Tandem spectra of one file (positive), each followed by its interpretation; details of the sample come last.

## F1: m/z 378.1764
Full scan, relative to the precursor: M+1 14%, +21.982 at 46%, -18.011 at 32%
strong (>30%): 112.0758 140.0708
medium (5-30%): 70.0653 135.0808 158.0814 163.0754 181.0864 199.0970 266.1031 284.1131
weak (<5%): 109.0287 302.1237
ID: The ion is C16H28NO9+. Class: Carboxylic acids and derivatives. (p = 0.97). tR 279 s. Energy setting: 30.
Peaks:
- 70.0653: C4H8N+
- 109.0287: C6H5O2+
- 112.0758: C6H10NO+
- 135.0808: C9H11O+
- 140.0708: C7H10NO2+
- 158.0814: C7H12NO3+
- 163.0754: C10H11O2+
- 181.0864: C10H13O3+
- 199.0970: C10H15O4+
- 266.1031: C13H16NO5+
- 284.1131: C13H18NO6+ loss of C3H10O3
- 302.1237: C13H20NO7+ loss of C3H8O2

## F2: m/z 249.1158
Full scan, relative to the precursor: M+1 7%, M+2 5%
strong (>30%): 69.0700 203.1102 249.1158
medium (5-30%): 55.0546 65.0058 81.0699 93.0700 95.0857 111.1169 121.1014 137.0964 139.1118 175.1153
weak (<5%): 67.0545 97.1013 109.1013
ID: C11H21O4S+; most likely C11H20O4S as [M+H]+. No structure assigned. (p = 0.89). tR 309 s. Energy setting: 30.
Peaks:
- 55.0546: C4H7+
- 65.0058: CH5OS+
- 67.0545: C5H7+
- 69.0700: C5H9+
- 81.0699: C6H9+
- 93.0700: C7H9+
- 95.0857: C7H11+
- 97.1013: C7H13+
- 109.1013: C8H13+
- 111.1169: C8H15+
- 121.1014: C9H13+
- 137.0964: C9H13O+
- 139.1118: C9H15O+
- 175.1153: C9H19OS+ loss of C2H2O3
- 203.1102: C10H19O2S+ loss of CH2O2
- 249.1158: precursor

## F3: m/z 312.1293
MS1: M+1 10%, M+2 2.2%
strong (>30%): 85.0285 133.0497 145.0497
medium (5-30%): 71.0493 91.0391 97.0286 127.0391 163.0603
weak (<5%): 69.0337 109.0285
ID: C11H22NO9+; most likely C11H18O9 as [M+NH4]+. No structure assigned. Class: Organooxygen compounds. (p = 0.99). tR 338 s. Energy setting: 30.
Peaks:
- 69.0337: C4H5O+
- 71.0493: C4H7O+
- 85.0285: C4H5O2+
- 91.0391: C3H7O3+
- 97.0286: C5H5O2+
- 109.0285: C6H5O2+
- 127.0391: C6H7O3+
- 133.0497: C5H9O4+
- 145.0497: C6H9O4+
- 163.0603: C6H11O5+

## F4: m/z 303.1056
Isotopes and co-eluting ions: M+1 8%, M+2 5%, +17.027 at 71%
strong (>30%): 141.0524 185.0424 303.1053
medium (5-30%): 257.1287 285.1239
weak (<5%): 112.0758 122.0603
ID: C11H20NaO8+; most likely C11H20O8 as [M+Na]+. No structure assigned. (p = 0.98). tR 280 s. Energy setting: 30.
Peaks:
- 141.0524: C5H10NaO3+
- 185.0424: C6H10NaO5+
- 303.1053: precursor

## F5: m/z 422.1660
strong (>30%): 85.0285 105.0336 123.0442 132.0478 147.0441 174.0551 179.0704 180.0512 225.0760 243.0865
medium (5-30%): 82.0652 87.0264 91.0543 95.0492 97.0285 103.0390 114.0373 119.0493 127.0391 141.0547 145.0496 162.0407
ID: The ion is C17H28NO11+. (p = 0.99). tR 344 s. Energy setting: 30.
Peaks:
- 85.0285: C4H5O2+
- 91.0543: C7H7+
- 95.0492: C6H7O+
- 97.0285: C5H5O2+
- 103.0390: C4H7O3+
- 105.0336: C7H5O+
- 119.0493: C8H7O+
- 123.0442: C7H7O2+
- 127.0391: C6H7O3+
- 141.0547: C7H9O3+
- 145.0496: C6H9O4+
- 147.0441: C9H7O2+
- 162.0407: C5H8NO5+
- 174.0551: C10H8NO2+
- 179.0704: C10H11O3+
- 180.0512: C5H10NO6+
- 225.0760: C11H13O5+
- 243.0865: C11H15O6+

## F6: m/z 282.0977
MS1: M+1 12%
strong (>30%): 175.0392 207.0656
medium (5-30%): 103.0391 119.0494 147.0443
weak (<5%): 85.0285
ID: The ion is C13H16NO6+. (p = 1.00). tR 271 s. Energy setting: 30.
Peaks:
- 85.0285: C4H5O2+
- 103.0391: C4H7O3+
- 119.0494: C8H7O+
- 147.0443: C9H7O2+
- 175.0392: C10H7O3+
- 207.0656: C11H11O4+ loss of C2H5NO2

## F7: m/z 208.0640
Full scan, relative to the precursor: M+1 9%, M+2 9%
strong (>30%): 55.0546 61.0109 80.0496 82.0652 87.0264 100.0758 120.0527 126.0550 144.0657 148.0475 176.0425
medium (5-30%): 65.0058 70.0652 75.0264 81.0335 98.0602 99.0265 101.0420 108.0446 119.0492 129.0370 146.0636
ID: C7H14NO4S+; most likely C7H13NO4S as [M+H]+. No structure assigned. (p = 0.75). tR 342 s. Energy setting: 30.
Peaks:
- 55.0546: C4H7+
- 61.0109: C2H5S+
- 65.0058: CH5OS+
- 70.0652: C4H8N+
- 75.0264: C3H7S+
- 80.0496: C5H6N+
- 81.0335: C5H5O+
- 82.0652: C5H8N+
- 87.0264: C4H7S+
- 98.0602: C5H8NO+
- 99.0265: C5H7S+
- 100.0758: C5H10NO+
- 101.0420: C5H9S+
- 108.0446: C6H6NO+
- 126.0550: C6H8NO2+ loss of CH6O2S
- 129.0370: C6H9OS+ loss of CH5NO3
- 144.0657: C6H10NO3+ loss of CH4OS
- 146.0636: C6H12NOS+ loss of CH2O3

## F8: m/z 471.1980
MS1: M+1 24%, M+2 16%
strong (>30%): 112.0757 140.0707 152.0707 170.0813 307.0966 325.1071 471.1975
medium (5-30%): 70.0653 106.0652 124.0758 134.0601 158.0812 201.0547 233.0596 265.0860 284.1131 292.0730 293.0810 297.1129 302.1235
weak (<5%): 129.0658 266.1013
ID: Formula C21H30N2O10 ([M+H]+), rings plus double bonds: 8. No structure assigned. tR 352 s. Energy setting: 30.
Peaks:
- 70.0653: C4H8N+
- 106.0652: C7H8N+
- 112.0757: C6H10NO+
- 124.0758: C7H10NO+
- 129.0658: C5H9N2O2+
- 134.0601: C8H8NO+
- 140.0707: C7H10NO2+
- 152.0707: C8H10NO2+
- 158.0812: C7H12NO3+
- 170.0813: C8H12NO3+
- 201.0547: C12H9O3+
- 233.0596: C16H9O2+
- 284.1131: C13H18NO6+
- 293.0810: C18H13O4+
- 297.1129: C18H17O4+
- 302.1235: C13H20NO7+
- 307.0966: C19H15O4+
- 325.1071: C19H17O5+
- 471.1975: precursor

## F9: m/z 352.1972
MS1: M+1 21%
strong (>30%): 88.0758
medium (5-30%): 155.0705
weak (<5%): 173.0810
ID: The ion is C15H30NO8+. (p = 0.96). tR 333 s. Energy setting: 30.
Peaks:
- 88.0758: C4H10NO+
- 155.0705: C8H11O3+
- 173.0810: C8H13O4+

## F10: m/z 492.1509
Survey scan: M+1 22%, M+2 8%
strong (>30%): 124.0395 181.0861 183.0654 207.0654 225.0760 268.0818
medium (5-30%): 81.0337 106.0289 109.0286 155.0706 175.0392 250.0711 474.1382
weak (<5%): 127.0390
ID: The ion is C23H26NO11+. (p = 0.97). tR 271 s. Energy setting: 30.
Peaks:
- 81.0337: C5H5O+
- 106.0289: C6H4NO+
- 109.0286: C6H5O2+
- 124.0395: C6H6NO2+
- 127.0390: C6H7O3+
- 155.0706: C8H11O3+
- 175.0392: C10H7O3+
- 181.0861: C10H13O3+
- 183.0654: C9H11O4+
- 207.0654: C11H11O4+
- 225.0760: C11H13O5+
- 250.0711: C12H12NO5+
- 268.0818: C12H14NO6+

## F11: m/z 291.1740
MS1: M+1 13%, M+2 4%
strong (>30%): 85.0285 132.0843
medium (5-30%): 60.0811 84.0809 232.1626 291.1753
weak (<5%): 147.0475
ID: C13H27N2O3S+; most likely C13H26N2O3S as [M+H]+. No structure assigned. Class: Carboxylic acids and derivatives. (p = 0.93). tR 260 s. Energy setting: 30.
Peaks:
- 60.0811: C3H10N+
- 84.0809: C5H10N+
- 85.0285: C4H5O2+
- 132.0843: C6H14NS+
- 147.0475: C6H11O2S+
- 291.1753: precursor

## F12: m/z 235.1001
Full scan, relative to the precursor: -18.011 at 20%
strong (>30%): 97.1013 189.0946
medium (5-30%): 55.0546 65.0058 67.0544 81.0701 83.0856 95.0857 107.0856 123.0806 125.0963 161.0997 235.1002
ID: C10H19O4S+; most likely C10H18O4S as [M+H]+. No structure assigned. (p = 0.98). tR 334 s. Energy setting: 30.
Peaks:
- 55.0546: C4H7+
- 65.0058: CH5OS+
- 67.0544: C5H7+
- 81.0701: C6H9+
- 83.0856: C6H11+
- 95.0857: C7H11+
- 97.1013: C7H13+
- 107.0856: C8H11+
- 123.0806: C8H11O+
- 125.0963: C8H13O+
- 161.0997: C8H17OS+ loss of C2H2O3
- 189.0946: C9H17O2S+ loss of CH2O2
- 235.1002: precursor

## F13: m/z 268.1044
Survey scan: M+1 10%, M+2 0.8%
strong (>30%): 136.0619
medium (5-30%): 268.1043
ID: C10H13N5O4, seen as [M+H]+; assigned to Adenosine, Nc1ncnc2c1ncn2C1OC(CO)C(O)C1O. Class: Purine nucleosides. (p = 0.90). tR 288 s. Energy setting: 30.
Peaks:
- 136.0619: C5H6N5+ protonated adenine
- 268.1043: precursor
Candidates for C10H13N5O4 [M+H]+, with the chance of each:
- 0.90 Adenosine, Nc1ncnc2c1ncn2C1OC(CO)C(O)C1O
- 0.10 not listed

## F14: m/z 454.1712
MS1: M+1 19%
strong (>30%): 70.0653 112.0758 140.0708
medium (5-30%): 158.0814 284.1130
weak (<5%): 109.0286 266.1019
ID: The ion is C21H28NO10+. Class: Carboxylic acids and derivatives. (p = 0.97). tR 309 s. Energy setting: 30.
Peaks:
- 70.0653: C4H8N+
- 109.0286: C6H5O2+
- 112.0758: C6H10NO+
- 140.0708: C7H10NO2+
- 158.0814: C7H12NO3+
- 266.1019: C13H16NO5+
- 284.1130: C13H18NO6+

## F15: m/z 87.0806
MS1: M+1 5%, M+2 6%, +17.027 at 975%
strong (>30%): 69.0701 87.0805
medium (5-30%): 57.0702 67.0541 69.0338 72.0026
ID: The ion is C5H11O+. (p = 1.00). tR 276 s. Energy setting: 30.
Peaks:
- 57.0702: C4H9+ loss of CH2O
- 69.0701: C5H9+ loss of H2O
- 87.0805: precursor

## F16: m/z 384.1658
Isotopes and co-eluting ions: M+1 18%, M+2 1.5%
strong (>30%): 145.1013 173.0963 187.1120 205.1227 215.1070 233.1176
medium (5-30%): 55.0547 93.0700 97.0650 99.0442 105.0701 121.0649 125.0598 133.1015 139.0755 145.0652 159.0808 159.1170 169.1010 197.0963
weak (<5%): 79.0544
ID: C18H26NO8+; most likely C18H22O8 as [M+NH4]+. No structure assigned. (p = 0.76). tR 351 s. Energy setting: 30.
Peaks:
- 55.0547: C4H7+
- 79.0544: C6H7+
- 93.0700: C7H9+
- 97.0650: C6H9O+
- 99.0442: C5H7O2+
- 105.0701: C8H9+
- 121.0649: C8H9O+
- 125.0598: C7H9O2+
- 133.1015: C10H13+
- 139.0755: C8H11O2+
- 145.0652: C10H9O+
- 145.1013: C11H13+
- 159.0808: C11H11O+
- 159.1170: C12H15+
- 169.1010: C13H13+
- 173.0963: C12H13O+
- 187.1120: C13H15O+
- 197.0963: C14H13O+
- 205.1227: C13H17O2+
- 215.1070: C14H15O2+
- 233.1176: C14H17O3+

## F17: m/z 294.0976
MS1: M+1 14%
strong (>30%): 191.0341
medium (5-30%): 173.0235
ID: The ion is C14H16NO6+. (p = 0.99). tR 320 s. Energy setting: 30.
Peaks:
- 191.0341: C10H7O4+

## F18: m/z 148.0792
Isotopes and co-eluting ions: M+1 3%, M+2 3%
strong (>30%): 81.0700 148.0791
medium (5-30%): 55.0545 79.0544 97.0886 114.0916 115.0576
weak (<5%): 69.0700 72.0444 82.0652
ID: Tentative composition C6H14NOS+. (p = 0.90). tR 331 s. Energy setting: 30.
Peaks:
- 55.0545: C4H7+ loss of C2H7NOS
- 69.0700: C5H9+ loss of CH5NOS
- 72.0444: C3H6NO+ loss of C3H8S
- 79.0544: C6H7+ loss of H7NOS
- 81.0700: C6H9+ loss of H5NOS
- 82.0652: C5H8N+ loss of CH6OS
- 114.0916: C6H12NO+ loss of H2S
- 148.0791: precursor

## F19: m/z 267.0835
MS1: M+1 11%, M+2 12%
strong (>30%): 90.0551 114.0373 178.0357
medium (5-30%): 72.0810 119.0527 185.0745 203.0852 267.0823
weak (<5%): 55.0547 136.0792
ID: C9H19N2O3S2+; most likely C9H18N2O3S2 as [M+H]+. No structure assigned. Class: Carboxylic acids and derivatives. (p = 0.99). tR 343 s. Energy setting: 30.
Peaks:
- 55.0547: C4H7+
- 72.0810: C4H10N+
- 90.0551: C3H8NO2+
- 114.0373: C5H8NS+
- 119.0527: C5H11OS+
- 136.0792: C5H14NOS+
- 178.0357: C6H12NOS2+ loss of C3H7NO2
- 185.0745: C8H13N2OS+ loss of CH6O2S
- 203.0852: C8H15N2O2S+ loss of CH4OS
- 267.0823: precursor
Candidates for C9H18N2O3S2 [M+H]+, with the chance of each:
- 0.11 CC(NC(=S)NCCCC[S+](C)[O-])C(=O)O (in silico)
- 0.89 not listed

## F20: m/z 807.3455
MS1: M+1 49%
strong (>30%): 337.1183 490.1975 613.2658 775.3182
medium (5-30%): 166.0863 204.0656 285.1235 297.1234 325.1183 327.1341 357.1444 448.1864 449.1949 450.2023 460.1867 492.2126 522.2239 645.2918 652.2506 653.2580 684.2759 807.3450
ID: C41H51N4O13+; most likely C41H50N4O13 as [M+H]+. No structure assigned. Class: Tetrapyrroles and derivatives. (p = 0.99). tR 321 s. Energy setting: 30.
Peaks:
- 166.0863: C9H12NO2+
- 204.0656: C11H10NO3+
- 285.1235: C16H17N2O3+
- 297.1234: C17H17N2O3+
- 325.1183: C18H17N2O4+
- 327.1341: C18H19N2O4+
- 337.1183: C19H17N2O4+
- 357.1444: C19H21N2O5+
- 448.1864: C25H26N3O5+
- 449.1949: C25H27N3O5+•
- 450.2023: C25H28N3O5+
- 460.1867: C26H26N3O5+
- 490.1975: C27H28N3O6+
- 492.2126: C27H30N3O6+
- 522.2239: C28H32N3O7+
- 652.2506: C33H38N3O11+
- 653.2580: C33H39N3O11+•
- 684.2759: C34H42N3O12+
- 775.3182: C40H47N4O12+ loss of CH4O
- 807.3450: precursor
Candidates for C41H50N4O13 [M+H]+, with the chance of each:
- 0.48 C=CC1=C(C)C(Cc2[nH]c(C3c4[nH]c(Cc5[nH]c(C=O)c(C)c5CCOC5OC(CO)C(O)C(O)C5O)c(C)c4C(=O)C3C(=O)OC)c(CCC(=O)O)c2C)NC1=O
- 0.52 not listed

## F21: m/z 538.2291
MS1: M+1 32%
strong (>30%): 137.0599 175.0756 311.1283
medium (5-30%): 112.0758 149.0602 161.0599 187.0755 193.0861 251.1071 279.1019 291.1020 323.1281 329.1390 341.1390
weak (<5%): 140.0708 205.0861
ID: The ion is C26H36NO11+. Class: 2-arylbenzofuran flavonoids. (p = 1.00). tR 286 s. Energy setting: 30.
Peaks:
- 137.0599: C8H9O2+
- 149.0602: C9H9O2+
- 161.0599: C10H9O2+
- 175.0756: C11H11O2+
- 187.0755: C12H11O2+
- 193.0861: C11H13O3+
- 205.0861: C12H13O3+
- 251.1071: C17H15O2+
- 279.1019: C18H15O3+
- 291.1020: C19H15O3+
- 311.1283: C19H19O4+
- 329.1390: C19H21O5+
- 341.1390: C20H21O5+

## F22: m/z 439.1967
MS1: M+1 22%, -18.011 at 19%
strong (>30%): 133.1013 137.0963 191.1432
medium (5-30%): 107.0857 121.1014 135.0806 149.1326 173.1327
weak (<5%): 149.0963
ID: The ion is C22H31O9+. (p = 0.94). tR 339 s. Energy setting: 30.
Peaks:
- 107.0857: C8H11+
- 121.1014: C9H13+
- 133.1013: C10H13+
- 135.0806: C9H11O+
- 137.0963: C9H13O+
- 149.0963: C10H13O+
- 149.1326: C11H17+
- 173.1327: C13H17+
- 191.1432: C13H19O+

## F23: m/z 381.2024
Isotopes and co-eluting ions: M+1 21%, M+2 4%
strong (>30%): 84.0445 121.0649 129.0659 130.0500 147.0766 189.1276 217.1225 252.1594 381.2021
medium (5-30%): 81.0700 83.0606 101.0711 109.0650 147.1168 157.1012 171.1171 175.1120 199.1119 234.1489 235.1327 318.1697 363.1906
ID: C19H29N2O6+; most likely C19H28N2O6 as [M+H]+. No structure assigned. Class: Carboxylic acids and derivatives. (p = 0.76). tR 350 s. Energy setting: 30.
Peaks:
- 81.0700: C6H9+
- 83.0606: C4H7N2+
- 84.0445: C4H6NO+
- 101.0711: C4H9N2O+
- 109.0650: C7H9O+
- 121.0649: C8H9O+
- 129.0659: C5H9N2O2+
- 130.0500: C5H8NO3+
- 147.0766: C5H11N2O3+
- 147.1168: C11H15+
- 157.1012: C12H13+
- 171.1171: C13H15+
- 175.1120: C12H15O+
- 189.1276: C13H17O+
- 199.1119: C14H15O+
- 217.1225: C14H17O2+
- 234.1489: C14H20NO2+
- 235.1327: C14H19O3+
- 252.1594: C14H22NO3+
- 318.1697: C18H24NO4+ loss of CH5NO2
- 381.2021: precursor

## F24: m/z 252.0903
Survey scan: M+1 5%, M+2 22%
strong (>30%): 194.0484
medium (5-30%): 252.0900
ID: Tentative composition C9H18NO5S+. (p = 0.52). tR 315 s. Energy setting: 30.
Peaks:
- 194.0484: C6H12NO4S+ loss of C3H6O
- 252.0900: precursor
Candidates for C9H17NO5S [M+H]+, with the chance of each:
- 0.12 CC(=O)CC1COCCN1CCS(=O)(=O)O (in silico)
- 0.88 not listed

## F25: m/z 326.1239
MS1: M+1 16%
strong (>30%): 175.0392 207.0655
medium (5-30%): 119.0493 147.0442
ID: The ion is C15H20NO7+. (p = 1.00). tR 294 s. Energy setting: 30.
Peaks:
- 119.0493: C8H7O+
- 147.0442: C9H7O2+
- 175.0392: C10H7O3+
- 207.0655: C11H11O4+

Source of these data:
Source: Arabidopsis thaliana
MS platform: Thermo Q Exactive HF hybrid Orbitrap
Material: plant tissue
Method: HILIC amide, positive mode
Study: Arabidopsis Nit1 knockout metabolomics
